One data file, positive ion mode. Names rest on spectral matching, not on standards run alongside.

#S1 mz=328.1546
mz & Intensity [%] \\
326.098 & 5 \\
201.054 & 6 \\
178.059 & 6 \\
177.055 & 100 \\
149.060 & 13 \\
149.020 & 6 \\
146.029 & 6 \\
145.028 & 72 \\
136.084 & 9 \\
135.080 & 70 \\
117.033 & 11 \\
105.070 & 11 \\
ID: The ion is C19H22NO4+. Likely class: Phenols. RT = 5.2 min.
Peak formulas, by exact mass: 105.070 C8H9+; 117.033 C8H5O+; 135.080 C9H11O+; 145.028 C9H5O2+; 149.060 C9H9O2+; 177.055 C10H9O3+; 201.054 C12H9O3+

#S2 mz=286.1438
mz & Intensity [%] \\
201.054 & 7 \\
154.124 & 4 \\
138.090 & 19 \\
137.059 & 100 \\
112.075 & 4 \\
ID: Ion C17H20NO3+, likely [M+H]+ of C17H19NO3; structure open. RT = 5.2 min.
Peak formulas, by exact mass: 112.075 C6H10NO+; 137.059 C8H9O2+; 138.090 C8H12NO+; 201.054 C12H9O3+

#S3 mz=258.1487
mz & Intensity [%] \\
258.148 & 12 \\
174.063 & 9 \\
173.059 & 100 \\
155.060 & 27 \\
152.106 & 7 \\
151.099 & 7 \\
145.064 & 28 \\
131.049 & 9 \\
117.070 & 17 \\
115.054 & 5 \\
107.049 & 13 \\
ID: The ion is C16H20NO2+. RT = 5.2 min.
Peak formulas, by exact mass: 107.049 C7H7O+; 115.054 C9H7+; 117.070 C9H9+; 131.049 C9H7O+; 145.064 C10H9O+; 152.106 C9H14NO+; 173.059 C11H9O2+; 258.148 precursor

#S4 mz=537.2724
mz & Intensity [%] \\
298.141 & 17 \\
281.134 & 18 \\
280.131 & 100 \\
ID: Ion C32H38N2NaO4+, likely [2M+Na]+ of C16H19NO2; structure open. This ion alone may not settle the call. RT = 5.2 min.
Peak formulas, by exact mass: 280.131 C16H19NNaO2+; 298.141 C16H21NNaO3+

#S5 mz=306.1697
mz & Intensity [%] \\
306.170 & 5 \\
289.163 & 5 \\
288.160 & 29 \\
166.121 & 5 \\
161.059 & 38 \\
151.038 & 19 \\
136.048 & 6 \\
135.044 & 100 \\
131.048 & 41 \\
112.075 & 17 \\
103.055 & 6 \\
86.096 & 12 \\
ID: Ion C17H24NO4+, likely [M+H]+ of C17H23NO4; structure open. Likely class: Benzodioxoles. RT = 5.3 min.
Peak formulas, by exact mass: 86.096 C5H12N+; 103.055 C8H7+; 112.075 C6H10NO+; 131.048 C9H7O+; 151.038 C8H7O3+; 161.059 C10H9O2+; 306.170 precursor

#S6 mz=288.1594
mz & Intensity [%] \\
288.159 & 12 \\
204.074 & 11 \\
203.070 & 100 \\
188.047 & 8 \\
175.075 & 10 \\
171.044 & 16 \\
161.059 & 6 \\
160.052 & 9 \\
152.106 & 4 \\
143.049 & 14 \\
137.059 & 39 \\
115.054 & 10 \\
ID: The ion is C17H22NO3+. Likely class: Phenols. RT = 5.3 min.
Peak formulas, by exact mass: 115.054 C9H7+; 137.059 C8H9O2+; 143.049 C10H7O+; 152.106 C9H14NO+; 161.059 C10H9O2+; 171.044 C11H7O2+; 175.075 C11H11O2+; 203.070 C12H11O3+; 288.159 precursor

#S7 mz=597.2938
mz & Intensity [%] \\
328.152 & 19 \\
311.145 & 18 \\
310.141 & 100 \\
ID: The ion is C34H42N2NaO6+. This ion alone may not settle the call. RT = 5.3 min.
Peak formulas, by exact mass: 310.141 C17H21NNaO3+; 328.152 C17H23NNaO4+

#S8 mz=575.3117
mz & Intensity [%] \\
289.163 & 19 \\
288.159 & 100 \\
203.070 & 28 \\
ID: The ion is C34H43N2O6+. RT = 5.3 min.
Peak formulas, by exact mass: 203.070 C12H11O3+; 288.159 C17H22NO3+

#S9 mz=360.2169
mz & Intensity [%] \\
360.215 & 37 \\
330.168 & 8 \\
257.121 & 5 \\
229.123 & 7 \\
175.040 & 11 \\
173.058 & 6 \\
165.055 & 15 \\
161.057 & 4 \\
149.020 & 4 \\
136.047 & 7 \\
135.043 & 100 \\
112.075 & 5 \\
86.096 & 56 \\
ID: The ion is C21H30NO4+. This ion alone may not settle the call. RT = 5.4 min.
Peak formulas, by exact mass: 86.096 C5H12N+; 112.075 C6H10NO+; 173.058 C11H9O2+; 330.168 C19H24NO4+; 360.215 precursor

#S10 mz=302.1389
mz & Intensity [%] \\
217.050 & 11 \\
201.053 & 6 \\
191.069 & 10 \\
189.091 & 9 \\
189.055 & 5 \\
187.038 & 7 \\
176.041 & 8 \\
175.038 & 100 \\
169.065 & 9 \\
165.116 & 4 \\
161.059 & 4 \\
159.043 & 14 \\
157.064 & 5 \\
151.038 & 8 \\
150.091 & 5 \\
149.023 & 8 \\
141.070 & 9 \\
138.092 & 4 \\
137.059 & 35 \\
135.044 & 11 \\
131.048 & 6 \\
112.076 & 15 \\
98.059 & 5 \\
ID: Ion C17H20NO4+, likely [M+H]+ of C17H19NO4; structure open. RT = 5.4 min.
Peak formulas, by exact mass: 98.059 C5H8NO+; 112.076 C6H10NO+; 131.048 C9H7O+; 137.059 C8H9O2+; 138.092 C8H12NO+; 141.070 C11H9+; 149.023 C8H5O3+; 150.091 C9H12NO+; 151.038 C8H7O3+; 157.064 C11H9O+; 159.043 C10H7O2+; 161.059 C10H9O2+; 169.065 C12H9O+; 175.038 C10H7O3+; 187.038 C11H7O3+; 189.055 C11H9O3+; 189.091 C12H13O2+; 191.069 C11H11O3+; 201.053 C12H9O3+; 217.050 C12H9O4+

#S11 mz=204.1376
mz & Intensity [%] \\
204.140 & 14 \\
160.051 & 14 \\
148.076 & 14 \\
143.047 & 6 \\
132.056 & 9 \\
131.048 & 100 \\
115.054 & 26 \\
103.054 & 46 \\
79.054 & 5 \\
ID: Ion C13H18NO+, likely [M+H]+ of C13H17NO; structure open. Likely class: Cinnamic acids and derivatives. RT = 5.4 min.
Candidates for C13H17NO [M+H]+, with the chance of each: CC(C)CNC(=O)C=Cc1ccccc1 35%; N-butyl-3-phenylprop-2-enamide, CCCCNC(=O)C=Cc1ccccc1 8%; none of these 57%
Peak formulas, by exact mass: 79.054 C6H7+; 103.054 C8H7+; 115.054 C9H7+; 131.048 C9H7O+; 148.076 C9H10NO+

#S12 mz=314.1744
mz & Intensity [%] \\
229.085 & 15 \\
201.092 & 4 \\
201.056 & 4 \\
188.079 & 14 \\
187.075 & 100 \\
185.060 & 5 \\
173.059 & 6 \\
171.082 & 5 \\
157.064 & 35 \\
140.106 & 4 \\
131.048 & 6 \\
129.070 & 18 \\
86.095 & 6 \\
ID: The ion is C19H24NO3+. RT = 5.4 min.
Peak formulas, by exact mass: 86.095 C5H12N+; 129.070 C10H9+; 131.048 C9H7O+; 140.106 C8H14NO+; 157.064 C11H9O+; 173.059 C11H9O2+; 185.060 C12H9O2+; 187.075 C12H11O2+; 229.085 C14H13O3+

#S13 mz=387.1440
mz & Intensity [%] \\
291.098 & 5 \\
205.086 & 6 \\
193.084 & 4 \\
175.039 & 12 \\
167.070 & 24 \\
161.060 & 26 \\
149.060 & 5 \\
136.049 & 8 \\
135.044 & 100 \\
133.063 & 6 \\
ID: Ion C21H23O7+, likely [M+H]+ of C21H22O7; structure open. RT = 5.5 min.
Candidates for C21H22O7 [M+H]+, with the chance of each: COc1cc(CC2COC(=O)C2Cc2ccc3c(c2)OCO3)cc(OC)c1O (in silico) 7%; COc1cc(CC2C(=O)OCC2Cc2ccc3c(c2)OCO3)cc(OC)c1O 5%; COc1cc(CC2COC(=O)C2Cc2ccc3c(c2)OCO3)cc(O)c1OC (in silico) 4%; none of these 84%
Peak formulas, by exact mass: 161.060 C10H9O2+; 167.070 C9H11O3+; 175.039 C10H7O3+; 205.086 C12H13O3+

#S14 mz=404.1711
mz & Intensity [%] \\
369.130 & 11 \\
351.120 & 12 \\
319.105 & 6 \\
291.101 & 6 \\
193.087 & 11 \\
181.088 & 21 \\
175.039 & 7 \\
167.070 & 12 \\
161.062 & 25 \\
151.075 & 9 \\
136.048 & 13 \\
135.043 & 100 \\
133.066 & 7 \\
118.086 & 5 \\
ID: The ion is C21H26NO7+. Likely class: Furanoid lignans. RT = 5.5 min.
Peak formulas, by exact mass: 151.075 C9H11O2+; 167.070 C9H11O3+; 175.039 C10H7O3+; 181.088 C13H11N+•; 291.101 C19H15O3+

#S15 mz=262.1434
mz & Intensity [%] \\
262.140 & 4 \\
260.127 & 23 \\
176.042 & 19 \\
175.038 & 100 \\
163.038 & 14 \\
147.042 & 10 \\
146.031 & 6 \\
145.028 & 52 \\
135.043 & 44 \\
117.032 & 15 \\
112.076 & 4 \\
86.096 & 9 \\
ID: The ion is C15H20NO3+. RT = 5.5 min.
Peak formulas, by exact mass: 86.096 C5H12N+; 112.076 C6H10NO+; 117.032 C8H5O+; 145.028 C9H5O2+; 163.038 C9H7O3+; 175.038 C10H7O3+

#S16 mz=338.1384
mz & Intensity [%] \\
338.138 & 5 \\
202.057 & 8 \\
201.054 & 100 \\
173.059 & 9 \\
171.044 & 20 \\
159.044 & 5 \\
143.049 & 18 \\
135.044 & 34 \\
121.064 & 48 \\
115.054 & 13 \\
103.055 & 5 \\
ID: The ion is C20H20NO4+. Likely class: Benzodioxoles. RT = 5.5 min.
Peak formulas, by exact mass: 115.054 C9H7+; 121.064 C8H9O+; 143.049 C10H7O+; 159.044 C10H7O2+; 171.044 C11H7O2+; 173.059 C11H9O2+; 201.054 C12H9O3+; 338.138 precursor

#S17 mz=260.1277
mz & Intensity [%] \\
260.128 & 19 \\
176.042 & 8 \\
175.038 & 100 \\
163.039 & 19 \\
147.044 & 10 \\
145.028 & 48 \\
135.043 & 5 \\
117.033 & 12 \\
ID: Ilepcimide, C15H17NO3, [M+H]+, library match (level 2). SMILES O1COc2cc(C=CC(=O)N3CCCCC3)ccc21 No standard was run, so an isomer is possible. Class: Phenylpropanoids and polyketides > Cinnamic acids and derivatives. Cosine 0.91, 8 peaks. RT = 5.5 min.
Peak formulas, by exact mass: 117.033 C8H5O+; 145.028 C9H5O2+; 147.044 C9H7O2+ coumaroyl acylium; 163.039 C9H7O3+ caffeoyl acylium; 175.038 C10H7O3+ (*C(=O)C=Cc1ccc2c(c1)OCO2); 260.128 precursor

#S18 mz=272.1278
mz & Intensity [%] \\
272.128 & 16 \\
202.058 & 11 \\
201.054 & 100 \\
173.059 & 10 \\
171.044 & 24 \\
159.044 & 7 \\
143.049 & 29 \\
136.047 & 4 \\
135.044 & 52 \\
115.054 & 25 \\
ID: Piperyline, C16H17NO3, [M+H]+, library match (level 2). SMILES O=C(C=CC=Cc1ccc2c(c1)OCO2)N1CCCC1. Belongs to Organoheterocyclic compounds / Benzodioxoles. RT = 5.5 min.
Peak formulas, by exact mass: 115.054 C9H7+; 143.049 C10H7O+; 159.044 C10H7O2+; 171.044 C11H7O2+; 173.059 C11H9O2+ (*C=CC=Cc1ccc2c(c1)OCO2); 201.054 C12H9O3+ (*C(=O)C=CC=Cc1ccc2c(c1)OCO2); 272.128 precursor

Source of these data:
Source given for the study: food metagenome
Mass spectrometer: maXis
Study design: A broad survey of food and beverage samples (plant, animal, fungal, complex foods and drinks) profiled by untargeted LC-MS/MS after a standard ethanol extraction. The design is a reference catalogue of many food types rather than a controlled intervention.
Run details: method: C18 reverse phase UHPLC, ESI positive, Bruker maXis impact HD; extract: ethanol-water (19:1); food category: food_source_plant; material: Black_pepper_dried; setting: solid material, frozen
Title: GFOP - Food - Beverage - Data set 1
Keywords: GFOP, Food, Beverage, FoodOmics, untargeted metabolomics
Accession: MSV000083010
